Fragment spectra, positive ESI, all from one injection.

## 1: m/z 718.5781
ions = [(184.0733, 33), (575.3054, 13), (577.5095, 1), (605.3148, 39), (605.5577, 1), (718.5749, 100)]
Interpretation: ether phosphatidylcholine; PC O-32:1; C40H80NO7P; [M+H]+. Retention time: 6.5 min.

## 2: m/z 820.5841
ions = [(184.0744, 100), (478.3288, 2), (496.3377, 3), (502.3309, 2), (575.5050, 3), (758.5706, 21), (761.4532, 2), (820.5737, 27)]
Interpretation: Composition C47H83NO8P+; not identified further. (p = 0.95). Retention time: 6.2 min.

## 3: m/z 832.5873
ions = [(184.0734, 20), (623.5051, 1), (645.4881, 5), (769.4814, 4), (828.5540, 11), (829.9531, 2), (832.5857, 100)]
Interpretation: Level 3: PC 40:7 | C48H82NO8P | [M+H]+. Retention time: 6.0 min.

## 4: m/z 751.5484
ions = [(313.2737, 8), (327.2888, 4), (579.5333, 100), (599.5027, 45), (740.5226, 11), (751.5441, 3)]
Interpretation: Likely formula C40H79O10P ([M+H]+, ion C40H80O10P+). Likely class: Glycerophospholipids. (p = 0.98). Retention time: 6.3 min.

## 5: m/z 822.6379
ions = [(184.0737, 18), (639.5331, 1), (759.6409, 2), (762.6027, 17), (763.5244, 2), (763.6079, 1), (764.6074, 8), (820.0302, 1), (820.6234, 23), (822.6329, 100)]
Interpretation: ether phosphatidylcholine; PC O-40:5; C48H88NO7P; [M+H]+. Retention time: 7.1 min.

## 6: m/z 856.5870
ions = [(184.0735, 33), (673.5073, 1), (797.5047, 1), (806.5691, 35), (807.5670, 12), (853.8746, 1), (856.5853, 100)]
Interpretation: Lipid: PC 42:9 (C50H82NO8P, [M+H]+). Retention time: 6.1 min.

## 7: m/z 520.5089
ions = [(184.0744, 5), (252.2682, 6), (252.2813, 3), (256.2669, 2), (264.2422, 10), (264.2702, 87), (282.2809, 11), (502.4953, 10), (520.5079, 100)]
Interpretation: Composition C34H66NO2+; not identified further. Likely class: Sphingolipids. (p = 1.00). Retention time: 6.1 min.

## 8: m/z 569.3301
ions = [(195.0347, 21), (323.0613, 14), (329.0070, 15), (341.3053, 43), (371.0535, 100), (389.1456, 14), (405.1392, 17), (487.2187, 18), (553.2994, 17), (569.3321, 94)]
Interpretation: No annotation. Retention time: 6.4 min.

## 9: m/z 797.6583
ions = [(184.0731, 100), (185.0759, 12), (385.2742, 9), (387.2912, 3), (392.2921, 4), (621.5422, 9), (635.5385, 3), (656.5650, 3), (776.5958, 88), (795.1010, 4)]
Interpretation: Unassigned. Retention time: 7.0 min.

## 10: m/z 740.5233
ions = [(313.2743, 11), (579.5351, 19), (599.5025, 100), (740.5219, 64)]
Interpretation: Fragments are those of a phosphatidylethanolamine. Mass fits PE 36:4, C41H74NO8P, as [M+H]+. Retention time: 6.3 min.

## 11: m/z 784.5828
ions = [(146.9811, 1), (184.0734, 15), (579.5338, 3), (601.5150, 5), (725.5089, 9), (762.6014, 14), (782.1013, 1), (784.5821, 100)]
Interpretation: Composition C42H84NNaO8P+; not identified further. Likely class: Glycerophospholipids. (p = 0.95). Retention time: 7.2 min.

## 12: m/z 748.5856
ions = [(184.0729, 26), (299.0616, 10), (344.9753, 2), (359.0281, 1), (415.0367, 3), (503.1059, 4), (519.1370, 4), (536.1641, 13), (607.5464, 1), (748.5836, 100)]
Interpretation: phosphatidylcholine; PC 33:0; C41H82NO8P; [M+H]+. Retention time: 6.9 min.

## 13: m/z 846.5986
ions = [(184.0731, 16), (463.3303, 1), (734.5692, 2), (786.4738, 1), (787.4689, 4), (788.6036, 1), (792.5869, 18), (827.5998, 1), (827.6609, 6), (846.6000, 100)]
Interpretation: Formula only (level 4): ion C49H85NO8P+; adduct uncertain. Retention time: 6.5 min.

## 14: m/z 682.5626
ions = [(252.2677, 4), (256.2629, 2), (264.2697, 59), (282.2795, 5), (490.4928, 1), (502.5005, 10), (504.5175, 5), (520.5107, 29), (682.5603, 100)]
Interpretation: Composition C40H76NO7+; not identified further. Likely class: Sphingolipids. (p = 1.00). Retention time: 6.1 min.

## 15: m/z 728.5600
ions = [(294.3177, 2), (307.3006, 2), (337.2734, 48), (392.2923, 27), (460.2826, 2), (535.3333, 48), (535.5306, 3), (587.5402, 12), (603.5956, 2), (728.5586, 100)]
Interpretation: Likely formula C41H78NO7P ([M+H]+, ion C41H79NO7P+). Likely class: Glycerophospholipids. (p = 0.94). Retention time: 7.3 min.

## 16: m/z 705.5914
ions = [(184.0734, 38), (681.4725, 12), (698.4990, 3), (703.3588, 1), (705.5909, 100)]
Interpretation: Level 3: SM 34:0;O2 | C39H81N2O6P | [M+H]+. Only the total of carbons and double bonds is known. Retention time: 6.1 min.

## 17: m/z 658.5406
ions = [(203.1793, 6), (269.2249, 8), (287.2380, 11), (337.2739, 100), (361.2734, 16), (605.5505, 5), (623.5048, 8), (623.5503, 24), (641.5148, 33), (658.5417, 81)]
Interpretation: Likely formula C41H68O5 ([M+NH4]+, ion C41H72NO5+). Likely class: Glycerolipids. (p = 0.98). Retention time: 7.2 min.

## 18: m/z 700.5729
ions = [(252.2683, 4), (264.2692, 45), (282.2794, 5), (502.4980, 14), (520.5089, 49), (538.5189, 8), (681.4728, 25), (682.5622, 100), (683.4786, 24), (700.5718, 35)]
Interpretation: Fragments are those of a hexosylceramide. Mass fits HexCer 18:1;O2/16:0, C40H77NO8, as [M+H]+. Retention time: 6.1 min.

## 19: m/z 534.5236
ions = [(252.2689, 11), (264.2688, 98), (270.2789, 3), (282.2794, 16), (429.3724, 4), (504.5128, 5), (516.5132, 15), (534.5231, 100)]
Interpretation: Composition C35H68NO2+; not identified further. Likely class: Sphingolipids. (p = 1.00). Retention time: 7.1 min.

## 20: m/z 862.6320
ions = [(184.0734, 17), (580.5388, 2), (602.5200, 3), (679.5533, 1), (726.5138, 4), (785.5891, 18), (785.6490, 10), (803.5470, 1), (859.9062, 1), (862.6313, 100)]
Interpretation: [M+H]+ of PC 42:6, C50H88NO8P (rule-based lipid annotation). Retention time: 7.2 min.

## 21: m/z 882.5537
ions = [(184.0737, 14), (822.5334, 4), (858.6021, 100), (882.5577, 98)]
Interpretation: Unassigned. Retention time: 6.4 min.

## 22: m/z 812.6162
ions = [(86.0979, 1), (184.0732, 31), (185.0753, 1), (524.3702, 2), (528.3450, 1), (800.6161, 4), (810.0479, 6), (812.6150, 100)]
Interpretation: Level 3: PC 38:3 | C46H86NO8P | [M+H]+. Retention time: 7.1 min.

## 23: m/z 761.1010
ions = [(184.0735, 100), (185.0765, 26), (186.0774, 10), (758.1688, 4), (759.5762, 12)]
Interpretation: Not annotated. Retention time: 6.2 min.

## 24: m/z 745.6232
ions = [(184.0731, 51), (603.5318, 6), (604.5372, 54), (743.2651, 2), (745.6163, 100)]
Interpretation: SM 37:1;O2, C42H85N2O6P, [M+H]+; sphingomyelin by its class-specific fragments. Retention time: 6.8 min.

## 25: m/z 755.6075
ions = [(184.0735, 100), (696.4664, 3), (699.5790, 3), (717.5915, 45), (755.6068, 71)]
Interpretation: Fragments are those of a sphingomyelin. Mass fits SM 38:3;O2, C43H83N2O6P, as [M+H]+. Retention time: 6.1 min.

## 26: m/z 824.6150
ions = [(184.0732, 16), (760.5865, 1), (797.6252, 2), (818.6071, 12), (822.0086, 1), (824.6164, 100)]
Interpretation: Composition C47H87NO8P+; not identified further. Likely class: Glycerophospholipids. (p = 0.92). Retention time: 7.1 min.

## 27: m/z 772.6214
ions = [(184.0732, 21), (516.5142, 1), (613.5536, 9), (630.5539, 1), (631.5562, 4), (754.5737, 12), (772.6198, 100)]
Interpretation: [M+H]+ of PC O-36:2, C44H86NO7P (rule-based lipid annotation). Retention time: 7.2 min.

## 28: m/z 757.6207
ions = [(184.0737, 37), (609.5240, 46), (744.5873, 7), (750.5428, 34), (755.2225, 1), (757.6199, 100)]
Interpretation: SM 38:2;O2, C43H85N2O6P, [M+H]+; sphingomyelin by its class-specific fragments. Retention time: 6.6 min.

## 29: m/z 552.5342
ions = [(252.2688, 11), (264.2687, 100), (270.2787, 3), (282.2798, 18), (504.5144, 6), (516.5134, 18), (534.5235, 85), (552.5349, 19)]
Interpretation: Lipid: Cer 18:1;O2/17:0 (C35H69NO3, [M+H]+). Retention time: 7.1 min.

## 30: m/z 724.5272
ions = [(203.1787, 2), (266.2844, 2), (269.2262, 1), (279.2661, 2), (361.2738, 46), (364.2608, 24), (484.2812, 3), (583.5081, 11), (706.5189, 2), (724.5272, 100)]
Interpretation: Composition C41H75NO7P+; not identified further. Likely class: Glycerophospholipids. (p = 1.00). Retention time: 6.7 min.

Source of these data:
Source: Mus musculus
This injection: treatment: western diet (maternal); method: QTOF positive mode; material: plasma; time: 10.3 months of age
Data set: Metabolomics Workbench ST000779 - GNPS - Lipidomics pilot project for mice exposure to bisphenol A and high fat diets
Accession: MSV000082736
